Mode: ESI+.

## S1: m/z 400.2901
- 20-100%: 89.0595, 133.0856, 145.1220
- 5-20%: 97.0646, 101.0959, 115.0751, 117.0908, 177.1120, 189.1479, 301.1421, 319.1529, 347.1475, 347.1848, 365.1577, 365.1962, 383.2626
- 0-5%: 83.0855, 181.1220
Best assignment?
Ion C18H42NO8+, likely [M+NH4]+ of C18H38O8; structure open. Class: Organooxygen compounds. RT = 6.2 min.
Assigned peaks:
  83.0855 = C6H11+
  89.0595 = C4H9O2+
  97.0646 = C6H9O+
  101.0959 = C6H13O+
  115.0751 = C6H11O2+
  117.0908 = C6H13O2+
  145.1220 = C8H17O2+
  177.1120 = C8H17O4+
  181.1220 = C11H17O2+
  189.1479 = C10H21O3+
  383.2626 = C18H39O8+ loss of NH3
Chance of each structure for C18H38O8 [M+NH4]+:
  CCCCOCCOCCOCCOCCOCCOCCOCCO: 37%
  CC(C)COCCOCCOCCOCCOCCOCCOCCO: 4%
  not listed: 59%

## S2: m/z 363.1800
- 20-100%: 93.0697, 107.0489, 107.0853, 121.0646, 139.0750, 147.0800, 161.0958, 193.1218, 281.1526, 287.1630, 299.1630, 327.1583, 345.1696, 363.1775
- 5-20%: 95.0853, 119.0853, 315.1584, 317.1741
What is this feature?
Composition C20H27O6+; not identified further. RT = 6.2 min.
Assigned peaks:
  93.0697 = C7H9+
  95.0853 = C7H11+
  107.0489 = C7H7O+
  107.0853 = C8H11+
  119.0853 = C9H11+
  121.0646 = C8H9O+
  139.0750 = C8H11O2+
  147.0800 = C10H11O+
  161.0958 = C11H13O+
  193.1218 = C12H17O2+
  281.1526 = C19H21O2+ loss of CH6O4
  287.1630 = C18H23O3+ loss of C2H4O3
  299.1630 = C19H23O3+ loss of CH2O2 + H2O
  315.1584 = C19H23O4+ loss of CH4O2
  317.1741 = C19H25O4+ loss of CH2O2
  327.1583 = C20H23O4+ loss of 2 H2O
  345.1696 = C20H25O5+ loss of H2O
  363.1775 = C20H27O6+ precursor

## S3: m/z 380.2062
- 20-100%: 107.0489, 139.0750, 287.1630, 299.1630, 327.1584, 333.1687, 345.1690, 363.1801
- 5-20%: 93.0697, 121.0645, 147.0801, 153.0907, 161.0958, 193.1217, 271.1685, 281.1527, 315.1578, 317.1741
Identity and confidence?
Ion C20H30NO6+, likely [M+NH4]+ of C20H26O6; structure open. RT = 6.2 min.
Assigned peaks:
  93.0697 = C7H9+
  107.0489 = C7H7O+
  121.0645 = C8H9O+
  139.0750 = C8H11O2+
  147.0801 = C10H11O+
  153.0907 = C9H13O2+
  161.0958 = C11H13O+
  193.1217 = C12H17O2+
  271.1685 = C18H23O2+
  281.1527 = C19H21O2+ loss of CH9NO4
  287.1630 = C18H23O3+ loss of C2H7NO3
  299.1630 = C19H23O3+ loss of CH7NO3
  315.1578 = C19H23O4+ loss of CH7NO2
  317.1741 = C19H25O4+ loss of CH5NO2
  327.1584 = C20H23O4+ loss of 2 H2O + NH3
  333.1687 = C19H25O5+ loss of CH5NO
  345.1690 = C20H25O5+ loss of H2O + NH3
  363.1801 = C20H27O6+ loss of NH3

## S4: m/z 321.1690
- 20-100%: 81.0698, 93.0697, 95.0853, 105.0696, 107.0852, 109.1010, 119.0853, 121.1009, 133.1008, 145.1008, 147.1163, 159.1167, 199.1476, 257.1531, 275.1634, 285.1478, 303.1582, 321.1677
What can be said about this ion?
Composition C18H25O5+; not identified further. RT = 6.2 min.
Assigned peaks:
  81.0698 = C6H9+
  93.0697 = C7H9+
  95.0853 = C7H11+
  105.0696 = C8H9+
  107.0852 = C8H11+
  109.1010 = C8H13+
  119.0853 = C9H11+
  147.1163 = C11H15+
  199.1476 = C15H19+
  257.1531 = C17H21O2+ loss of CH2O2 + H2O
  275.1634 = C17H23O3+ loss of CH2O2
  285.1478 = C18H21O3+ loss of 2 H2O
  303.1582 = C18H23O4+ loss of H2O
  321.1677 = C18H25O5+ precursor

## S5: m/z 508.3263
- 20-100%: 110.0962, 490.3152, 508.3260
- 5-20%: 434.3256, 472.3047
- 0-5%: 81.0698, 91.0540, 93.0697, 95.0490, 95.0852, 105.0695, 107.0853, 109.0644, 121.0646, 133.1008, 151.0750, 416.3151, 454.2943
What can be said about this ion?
Composition C28H46NO7+; not identified further. RT = 6.3 min.
Assigned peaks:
  81.0698 = C6H9+
  93.0697 = C7H9+
  109.0644 = C7H9O+
  110.0962 = C7H12N+
  416.3151 = C26H42NO3+ loss of C2H4O4
  434.3256 = C26H44NO4+ loss of C2H2O3
  454.2943 = C28H40NO4+ loss of 3 H2O
  472.3047 = C28H42NO5+ loss of 2 H2O
  490.3152 = C28H44NO6+ loss of H2O
  508.3260 = C28H46NO7+ precursor

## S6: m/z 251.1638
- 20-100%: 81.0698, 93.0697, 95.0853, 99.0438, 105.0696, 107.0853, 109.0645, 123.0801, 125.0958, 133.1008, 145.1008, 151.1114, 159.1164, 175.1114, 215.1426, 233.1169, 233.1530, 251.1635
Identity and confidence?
Composition C15H23O3+; not identified further. RT = 6.3 min.
Assigned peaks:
  81.0698 = C6H9+
  93.0697 = C7H9+
  95.0853 = C7H11+
  99.0438 = C5H7O2+
  105.0696 = C8H9+
  107.0853 = C8H11+
  109.0645 = C7H9O+
  123.0801 = C8H11O+
  125.0958 = C8H13O+
  151.1114 = C10H15O+
  175.1114 = C12H15O+ loss of C3H8O2
  215.1426 = C15H19O+ loss of 2 H2O
  233.1530 = C15H21O2+ loss of H2O
  251.1635 = C15H23O3+ precursor

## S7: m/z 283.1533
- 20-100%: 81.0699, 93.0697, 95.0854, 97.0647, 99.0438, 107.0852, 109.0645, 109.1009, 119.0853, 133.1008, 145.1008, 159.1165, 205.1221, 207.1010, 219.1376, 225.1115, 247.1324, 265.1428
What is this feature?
Composition C15H23O5+; not identified further. RT = 6.4 min.
Assigned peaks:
  81.0699 = C6H9+
  93.0697 = C7H9+
  95.0854 = C7H11+
  97.0647 = C6H9O+
  99.0438 = C5H7O2+
  107.0852 = C8H11+
  109.0645 = C7H9O+
  109.1009 = C8H13+
  119.0853 = C9H11+
  205.1221 = C13H17O2+ loss of C2H6O3
  207.1010 = C12H15O3+ loss of C3H8O2
  219.1376 = C14H19O2+ loss of CH2O2 + H2O
  225.1115 = C12H17O4+ loss of C3H6O
  247.1324 = C15H19O3+ loss of 2 H2O
  265.1428 = C15H21O4+ loss of H2O

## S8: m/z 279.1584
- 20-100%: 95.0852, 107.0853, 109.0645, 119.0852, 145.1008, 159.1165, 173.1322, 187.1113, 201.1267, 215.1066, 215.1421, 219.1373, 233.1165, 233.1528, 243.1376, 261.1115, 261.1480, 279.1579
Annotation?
Composition C16H23O4+; not identified further. RT = 6.4 min.
Assigned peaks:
  95.0852 = C7H11+
  107.0853 = C8H11+
  109.0645 = C7H9O+
  119.0852 = C9H11+
  173.1322 = C13H17+
  187.1113 = C13H15O+ loss of C3H8O3
  201.1267 = C14H17O+ loss of C2H6O3
  215.1066 = C14H15O2+ loss of C2H8O2
  215.1421 = C15H19O+ loss of CH2O2 + H2O
  219.1373 = C14H19O2+ loss of C2H4O2
  233.1165 = C14H17O3+ loss of C2H6O
  233.1528 = C15H21O2+ loss of CH2O2
  243.1376 = C16H19O2+ loss of 2 H2O
  261.1480 = C16H21O3+ loss of H2O
  279.1579 = C16H23O4+ precursor

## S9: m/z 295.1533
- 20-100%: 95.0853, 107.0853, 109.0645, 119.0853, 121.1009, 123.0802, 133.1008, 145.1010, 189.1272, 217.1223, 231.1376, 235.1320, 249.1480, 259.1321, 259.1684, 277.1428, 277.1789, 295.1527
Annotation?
Ion C16H23O5+, likely [M+H]+ of C16H22O5; structure open. RT = 6.4 min.
Assigned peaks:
  95.0853 = C7H11+
  107.0853 = C8H11+
  109.0645 = C7H9O+
  119.0853 = C9H11+
  123.0802 = C8H11O+
  189.1272 = C13H17O+
  217.1223 = C14H17O2+ loss of C2H6O3
  231.1376 = C15H19O2+ loss of CH2O2 + H2O
  235.1320 = C14H19O3+ loss of C2H4O2
  249.1480 = C15H21O3+ loss of CH2O2
  259.1321 = C16H19O3+ loss of 2 H2O
  277.1428 = C16H21O4+ loss of H2O
  295.1527 = C16H23O5+ precursor
Chance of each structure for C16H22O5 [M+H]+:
  CC1=C(C=O)OC2OC3(C)CCC4C(C)CCC1C24OO3: 12%
  CC=C1C(=O)OC2OC3(C)CCC4C(C)CCC1C24OO3: 3%
  not listed: 85%

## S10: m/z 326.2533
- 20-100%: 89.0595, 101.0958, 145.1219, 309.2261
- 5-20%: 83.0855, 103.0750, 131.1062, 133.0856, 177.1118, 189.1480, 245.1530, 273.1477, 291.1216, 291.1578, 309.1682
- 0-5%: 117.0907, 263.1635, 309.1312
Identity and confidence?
Ion C15H36NO6+, likely [M+NH4]+ of C15H32O6; structure open. Class: Organooxygen compounds. RT = 6.4 min.
Assigned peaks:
  83.0855 = C6H11+
  89.0595 = C4H9O2+
  101.0958 = C6H13O+
  103.0750 = C5H11O2+
  117.0907 = C6H13O2+
  131.1062 = C7H15O2+
  145.1219 = C8H17O2+
  177.1118 = C8H17O4+
  309.2261 = C15H33O6+ loss of NH3
Chance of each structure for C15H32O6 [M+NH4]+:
  CCCCOCCOCCOCCOCCOCCCO (in silico): 9%
  CCCCOCCOCCOCCOCCOCC(C)O (in silico): 3%
  not listed: 88%

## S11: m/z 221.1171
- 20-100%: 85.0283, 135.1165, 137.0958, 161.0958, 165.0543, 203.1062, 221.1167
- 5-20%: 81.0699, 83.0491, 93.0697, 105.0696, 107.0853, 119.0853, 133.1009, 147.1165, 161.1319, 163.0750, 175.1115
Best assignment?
Composition C13H17O3+; not identified further. RT = 6.5 min.
Assigned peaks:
  81.0699 = C6H9+
  83.0491 = C5H7O+
  85.0283 = C4H5O2+
  93.0697 = C7H9+
  105.0696 = C8H9+
  107.0853 = C8H11+
  119.0853 = C9H11+
  135.1165 = C10H15+ loss of C3H2O3
  137.0958 = C9H13O+ loss of C4H4O2
  147.1165 = C11H15+ loss of C2H2O3
  161.0958 = C11H13O+ loss of C2H4O2
  163.0750 = C10H11O2+ loss of C3H6O
  165.0543 = C9H9O3+ loss of C4H8
  175.1115 = C12H15O+ loss of CH2O2
  203.1062 = C13H15O2+ loss of H2O
  221.1167 = C13H17O3+ precursor

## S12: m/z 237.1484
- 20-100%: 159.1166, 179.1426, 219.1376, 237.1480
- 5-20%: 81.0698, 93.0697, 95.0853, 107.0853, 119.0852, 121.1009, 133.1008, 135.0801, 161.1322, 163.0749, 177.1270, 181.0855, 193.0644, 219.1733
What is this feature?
Composition C14H21O3+; not identified further. RT = 6.5 min.
Assigned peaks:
  81.0698 = C6H9+
  93.0697 = C7H9+
  95.0853 = C7H11+
  107.0853 = C8H11+
  119.0852 = C9H11+
  135.0801 = C9H11O+
  161.1322 = C12H17+ loss of C2H4O3
  163.0749 = C10H11O2+ loss of C4H10O
  177.1270 = C12H17O+ loss of C2H4O2
  179.1426 = C12H19O+ loss of C2H2O2
  181.0855 = C10H13O3+ loss of C4H8
  219.1376 = C14H19O2+ loss of H2O
  237.1480 = C14H21O3+ precursor

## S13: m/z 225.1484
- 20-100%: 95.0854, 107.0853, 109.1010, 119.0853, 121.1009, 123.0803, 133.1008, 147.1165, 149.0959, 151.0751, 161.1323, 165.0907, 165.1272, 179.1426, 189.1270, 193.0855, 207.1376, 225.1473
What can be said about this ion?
Ion C13H21O3+, likely [M+H]+ of C13H20O3; structure open. RT = 6.6 min.
Assigned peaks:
  95.0854 = C7H11+
  107.0853 = C8H11+
  109.1010 = C8H13+
  119.0853 = C9H11+
  123.0803 = C8H11O+
  147.1165 = C11H15+ loss of C2H6O3
  149.0959 = C10H13O+ loss of C3H8O2
  151.0751 = C9H11O2+ loss of C4H10O
  161.1323 = C12H17+ loss of CH2O2 + H2O
  165.0907 = C10H13O2+ loss of C3H8O
  165.1272 = C11H17O+ loss of C2H4O2
  179.1426 = C12H19O+ loss of CH2O2
  189.1270 = C13H17O+ loss of 2 H2O
  207.1376 = C13H19O2+ loss of H2O
  225.1473 = C13H21O3+ precursor

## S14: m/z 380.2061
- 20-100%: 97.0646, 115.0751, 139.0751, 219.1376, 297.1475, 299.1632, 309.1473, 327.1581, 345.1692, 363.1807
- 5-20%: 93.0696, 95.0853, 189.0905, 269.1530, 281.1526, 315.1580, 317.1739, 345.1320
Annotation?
Ion C20H30NO6+, likely [M+NH4]+ of C20H26O6; structure open. RT = 6.6 min.
Assigned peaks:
  93.0696 = C7H9+
  95.0853 = C7H11+
  97.0646 = C6H9O+
  115.0751 = C6H11O2+
  139.0751 = C8H11O2+
  189.0905 = C12H13O2+
  219.1376 = C14H19O2+
  269.1530 = C18H21O2+
  281.1526 = C19H21O2+ loss of CH9NO4
  297.1475 = C19H21O3+ loss of CH9NO3
  299.1632 = C19H23O3+ loss of CH7NO3
  309.1473 = C20H21O3+ loss of H9NO3
  315.1580 = C19H23O4+ loss of CH7NO2
  317.1739 = C19H25O4+ loss of CH5NO2
  327.1581 = C20H23O4+ loss of 2 H2O + NH3
  345.1692 = C20H25O5+ loss of H2O + NH3
Chance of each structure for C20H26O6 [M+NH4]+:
  Enmein, C=C1C(=O)C23CC1CCC2C12COC(O)C1C(C)(C)C(O)CC2OC3=O: 19%
  CC1CC2OC(=O)C3(C)C(=O)CCC(C)(C23)C1(O)CCC1C=COC1=O: 4%
  not listed: 77%

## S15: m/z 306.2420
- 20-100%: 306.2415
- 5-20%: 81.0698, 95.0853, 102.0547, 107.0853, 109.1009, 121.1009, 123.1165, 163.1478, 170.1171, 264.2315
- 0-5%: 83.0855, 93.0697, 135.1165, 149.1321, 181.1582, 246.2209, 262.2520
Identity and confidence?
Composition C19H32NO2+; not identified further. RT = 6.6 min.
Assigned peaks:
  81.0698 = C6H9+
  83.0855 = C6H11+
  93.0697 = C7H9+
  95.0853 = C7H11+
  102.0547 = C4H8NO2+
  107.0853 = C8H11+
  109.1009 = C8H13+
  123.1165 = C9H15+
  135.1165 = C10H15+
  149.1321 = C11H17+
  163.1478 = C12H19+
  170.1171 = C9H16NO2+
  181.1582 = C12H21O+
  246.2209 = C17H28N+ loss of C2H4O2
  262.2520 = C18H32N+ loss of CO2
  264.2315 = C17H30NO+ loss of C2H2O
  306.2415 = C19H32NO2+ precursor

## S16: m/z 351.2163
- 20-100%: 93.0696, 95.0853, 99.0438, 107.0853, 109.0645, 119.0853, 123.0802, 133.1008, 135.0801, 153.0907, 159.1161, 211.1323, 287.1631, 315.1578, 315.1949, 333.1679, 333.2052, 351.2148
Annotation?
Composition C20H31O5+; not identified further. RT = 6.6 min.
Assigned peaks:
  93.0696 = C7H9+
  95.0853 = C7H11+
  99.0438 = C5H7O2+
  107.0853 = C8H11+
  109.0645 = C7H9O+
  119.0853 = C9H11+
  123.0802 = C8H11O+
  135.0801 = C9H11O+
  153.0907 = C9H13O2+
  211.1323 = C12H19O3+
  287.1631 = C18H23O3+ loss of C2H8O2
  315.1949 = C20H27O3+ loss of 2 H2O
  333.2052 = C20H29O4+ loss of H2O
  351.2148 = C20H31O5+ precursor

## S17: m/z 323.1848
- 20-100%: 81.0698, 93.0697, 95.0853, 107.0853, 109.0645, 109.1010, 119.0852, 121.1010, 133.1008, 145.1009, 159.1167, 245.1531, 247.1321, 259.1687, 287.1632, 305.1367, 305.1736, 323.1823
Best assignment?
Unassigned. RT = 6.7 min

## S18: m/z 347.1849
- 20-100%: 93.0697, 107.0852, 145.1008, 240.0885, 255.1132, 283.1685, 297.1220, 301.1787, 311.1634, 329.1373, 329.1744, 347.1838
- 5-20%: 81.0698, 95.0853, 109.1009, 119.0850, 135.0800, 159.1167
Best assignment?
Composition C20H27O5+; not identified further. RT = 6.7 min.
Assigned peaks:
  81.0698 = C6H9+
  93.0697 = C7H9+
  95.0853 = C7H11+
  107.0852 = C8H11+
  109.1009 = C8H13+
  119.0850 = C9H11+
  135.0800 = C9H11O+
  283.1685 = C19H23O2+ loss of CH2O2 + H2O
  301.1787 = C19H25O3+ loss of CH2O2
  311.1634 = C20H23O3+ loss of 2 H2O
  329.1744 = C20H25O4+ loss of H2O
  347.1838 = C20H27O5+ precursor

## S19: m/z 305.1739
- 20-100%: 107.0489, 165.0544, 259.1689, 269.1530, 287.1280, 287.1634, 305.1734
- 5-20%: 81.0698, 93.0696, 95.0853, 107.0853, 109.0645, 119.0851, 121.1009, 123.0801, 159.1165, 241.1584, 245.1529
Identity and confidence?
Composition C18H25O4+; not identified further. RT = 6.7 min.
Assigned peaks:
  81.0698 = C6H9+
  93.0696 = C7H9+
  95.0853 = C7H11+
  107.0489 = C7H7O+
  107.0853 = C8H11+
  109.0645 = C7H9O+
  119.0851 = C9H11+
  123.0801 = C8H11O+
  165.0544 = C9H9O3+
  241.1584 = C17H21O+ loss of CH2O2 + H2O
  245.1529 = C16H21O2+ loss of C2H4O2
  259.1689 = C17H23O2+ loss of CH2O2
  269.1530 = C18H21O2+ loss of 2 H2O
  287.1634 = C18H23O3+ loss of H2O
  305.1734 = C18H25O4+ precursor

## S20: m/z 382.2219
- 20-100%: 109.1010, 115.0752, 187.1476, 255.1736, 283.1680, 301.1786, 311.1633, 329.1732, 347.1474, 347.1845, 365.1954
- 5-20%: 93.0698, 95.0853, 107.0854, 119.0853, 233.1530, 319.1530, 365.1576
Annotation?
Ion C20H32NO6+, likely [M+NH4]+ of C20H28O6; structure open. RT = 6.7 min.
Assigned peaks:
  93.0698 = C7H9+
  95.0853 = C7H11+
  107.0854 = C8H11+
  109.1010 = C8H13+
  115.0752 = C6H11O2+
  119.0853 = C9H11+
  187.1476 = C14H19+
  233.1530 = C15H21O2+
  255.1736 = C18H23O+
  283.1680 = C19H23O2+ loss of CH9NO4
  301.1786 = C19H25O3+ loss of CH7NO3
  311.1633 = C20H23O3+ loss of H9NO3
  319.1530 = C18H23O5+ loss of C2H9NO
  329.1732 = C20H25O4+ loss of 2 H2O + NH3
  347.1845 = C20H27O5+ loss of H2O + NH3
  365.1954 = C20H29O6+ loss of NH3

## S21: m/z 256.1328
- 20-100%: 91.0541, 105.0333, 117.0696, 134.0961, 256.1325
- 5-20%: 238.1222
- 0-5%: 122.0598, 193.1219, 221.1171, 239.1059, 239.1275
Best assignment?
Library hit: N-Benzoyl-L-phenylalaninol; C16H17NO2; [M+H]+; O=C(NC(CO)Cc1ccccc1)c1ccccc1. RT = 6.7 min.
Assigned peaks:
  91.0541 = C7H7+ benzyl/tropylium
  105.0333 = C7H5O+ benzoyl
  117.0696 = C9H9+
  122.0598 = C7H8NO+
  134.0961 = C9H12N+
  238.1222 = C16H16NO+ loss of H2O
  239.1059 = C16H15O2+ loss of NH3
  256.1325 = C16H18NO2+ precursor

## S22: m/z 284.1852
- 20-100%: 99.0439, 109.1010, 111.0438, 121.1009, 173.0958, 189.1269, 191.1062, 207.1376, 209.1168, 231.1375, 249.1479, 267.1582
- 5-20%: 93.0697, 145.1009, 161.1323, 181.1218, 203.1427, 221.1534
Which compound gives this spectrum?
Ion C15H26NO4+, likely [M+NH4]+ of C15H22O4; structure open. RT = 6.7 min.
Assigned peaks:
  93.0697 = C7H9+
  99.0439 = C5H7O2+
  109.1010 = C8H13+
  111.0438 = C6H7O2+
  161.1323 = C12H17+
  173.0958 = C12H13O+
  181.1218 = C11H17O2+
  189.1269 = C13H17O+ loss of C2H9NO3
  191.1062 = C12H15O2+ loss of C3H11NO2
  203.1427 = C14H19O+ loss of CH7NO3
  207.1376 = C13H19O2+ loss of C2H7NO2
  209.1168 = C12H17O3+ loss of C3H9NO
  221.1534 = C14H21O2+ loss of CH5NO2
  231.1375 = C15H19O2+ loss of 2 H2O + NH3
  249.1479 = C15H21O3+ loss of H2O + NH3
  267.1582 = C15H23O4+ loss of NH3

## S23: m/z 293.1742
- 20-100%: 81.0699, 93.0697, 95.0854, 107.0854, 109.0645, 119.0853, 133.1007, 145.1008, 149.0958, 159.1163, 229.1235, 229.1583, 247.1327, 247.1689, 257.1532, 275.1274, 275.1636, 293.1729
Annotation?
Composition C17H25O4+; not identified further. RT = 6.8 min.
Assigned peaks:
  81.0699 = C6H9+
  93.0697 = C7H9+
  95.0854 = C7H11+
  107.0854 = C8H11+
  109.0645 = C7H9O+
  119.0853 = C9H11+
  149.0958 = C10H13O+
  229.1583 = C16H21O+ loss of CH2O2 + H2O
  247.1327 = C15H19O3+ loss of C2H6O
  247.1689 = C16H23O2+ loss of CH2O2
  257.1532 = C17H21O2+ loss of 2 H2O
  275.1636 = C17H23O3+ loss of H2O
  293.1729 = C17H25O4+ precursor

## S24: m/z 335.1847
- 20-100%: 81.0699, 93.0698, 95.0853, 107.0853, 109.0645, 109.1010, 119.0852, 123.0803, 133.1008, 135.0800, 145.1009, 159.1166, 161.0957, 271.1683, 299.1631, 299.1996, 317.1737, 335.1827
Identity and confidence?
Composition C19H27O5+; not identified further. RT = 6.8 min.
Assigned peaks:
  81.0699 = C6H9+
  93.0698 = C7H9+
  95.0853 = C7H11+
  107.0853 = C8H11+
  109.0645 = C7H9O+
  109.1010 = C8H13+
  119.0852 = C9H11+
  123.0803 = C8H11O+
  135.0800 = C9H11O+
  161.0957 = C11H13O+
  271.1683 = C18H23O2+ loss of CH2O2 + H2O
  299.1631 = C19H23O3+ loss of 2 H2O
  317.1737 = C19H25O4+ loss of H2O
  335.1827 = C19H27O5+ precursor

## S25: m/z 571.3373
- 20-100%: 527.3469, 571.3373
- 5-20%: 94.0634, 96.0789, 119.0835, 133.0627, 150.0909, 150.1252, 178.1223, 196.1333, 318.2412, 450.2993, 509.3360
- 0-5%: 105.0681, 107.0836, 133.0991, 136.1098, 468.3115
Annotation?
Ion C32H47N2O7+, likely [M+H]+ of C32H46N2O7; structure open. RT = 6.8 min.
Assigned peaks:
  150.0909 = C9H12NO+
  178.1223 = C11H16NO+
  196.1333 = C11H18NO2+
  318.2412 = C20H32NO2+
  450.2993 = C29H40NO3+
  509.3360 = C31H45N2O4+ loss of CH2O3
  527.3469 = C31H47N2O5+ loss of CO2
  571.3373 = C32H47N2O7+ precursor

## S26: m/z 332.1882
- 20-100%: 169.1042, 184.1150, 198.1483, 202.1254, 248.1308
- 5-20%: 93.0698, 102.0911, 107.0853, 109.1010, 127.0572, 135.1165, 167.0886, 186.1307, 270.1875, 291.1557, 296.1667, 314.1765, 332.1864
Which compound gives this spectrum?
Ion C16H30NO4S+, likely [M+H]+ of C16H29NO4S; structure open. RT = 6.8 min.
Assigned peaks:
  93.0698 = C7H9+
  102.0911 = C5H12NO+
  107.0853 = C8H11+
  109.1010 = C8H13+
  127.0572 = C7H11S+
  135.1165 = C10H15+
  167.0886 = C10H15S+
  169.1042 = C10H17S+
  184.1150 = C10H18NS+
  186.1307 = C10H20NS+
  198.1483 = C11H20NO2+
  202.1254 = C10H20NOS+
  248.1308 = C11H22NO3S+ loss of C5H8O
  270.1875 = C15H28NOS+ loss of CH2O3
  296.1667 = C16H26NO2S+ loss of 2 H2O
  332.1864 = C16H30NO4S+ precursor

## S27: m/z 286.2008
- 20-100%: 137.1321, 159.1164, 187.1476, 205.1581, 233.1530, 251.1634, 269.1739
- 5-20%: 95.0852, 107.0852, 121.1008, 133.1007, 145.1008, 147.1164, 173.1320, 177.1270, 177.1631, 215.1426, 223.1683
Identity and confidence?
Ion C15H28NO4+, likely [M+NH4]+ of C15H24O4; structure open. RT = 6.8 min.
Assigned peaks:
  95.0852 = C7H11+
  107.0852 = C8H11+
  137.1321 = C10H17+
  147.1164 = C11H15+
  173.1320 = C13H17+
  177.1270 = C12H17O+
  177.1631 = C13H21+
  187.1476 = C14H19+ loss of CH9NO4
  205.1581 = C14H21O+ loss of CH7NO3
  215.1426 = C15H19O+ loss of H9NO3
  223.1683 = C14H23O2+ loss of CH5NO2
  233.1530 = C15H21O2+ loss of 2 H2O + NH3
  251.1634 = C15H23O3+ loss of H2O + NH3
  269.1739 = C15H25O4+ loss of NH3

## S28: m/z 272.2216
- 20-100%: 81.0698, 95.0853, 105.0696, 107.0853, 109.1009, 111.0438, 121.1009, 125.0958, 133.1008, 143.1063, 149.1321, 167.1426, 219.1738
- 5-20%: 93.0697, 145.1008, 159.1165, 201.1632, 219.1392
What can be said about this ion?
Ion C15H30NO3+, likely [M+NH4]+ of C15H26O3; structure open. RT = 6.9 min.
Assigned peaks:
  81.0698 = C6H9+
  93.0697 = C7H9+
  95.0853 = C7H11+
  105.0696 = C8H9+
  107.0853 = C8H11+
  109.1009 = C8H13+
  111.0438 = C6H7O2+
  125.0958 = C8H13O+
  143.1063 = C8H15O2+
  149.1321 = C11H17+
  167.1426 = C11H19O+
  201.1632 = C15H21+ loss of H9NO3
  219.1738 = C15H23O+ loss of 2 H2O + NH3

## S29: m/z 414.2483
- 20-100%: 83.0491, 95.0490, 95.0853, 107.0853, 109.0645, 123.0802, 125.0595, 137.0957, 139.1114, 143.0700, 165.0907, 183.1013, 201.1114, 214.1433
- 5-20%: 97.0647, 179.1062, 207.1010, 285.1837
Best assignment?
Ion C21H36NO7+, likely [M+H]+ of C21H35NO7; structure open. RT = 6.9 min.
Assigned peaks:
  83.0491 = C5H7O+
  95.0490 = C6H7O+
  95.0853 = C7H11+
  97.0647 = C6H9O+
  107.0853 = C8H11+
  109.0645 = C7H9O+
  123.0802 = C8H11O+
  125.0595 = C7H9O2+
  137.0957 = C9H13O+
  139.1114 = C9H15O+
  143.0700 = C7H11O3+
  165.0907 = C10H13O2+
  179.1062 = C11H15O2+
  183.1013 = C10H15O3+
  201.1114 = C10H17O4+
  207.1010 = C12H15O3+
  214.1433 = C11H20NO3+
  285.1837 = C19H25O2+
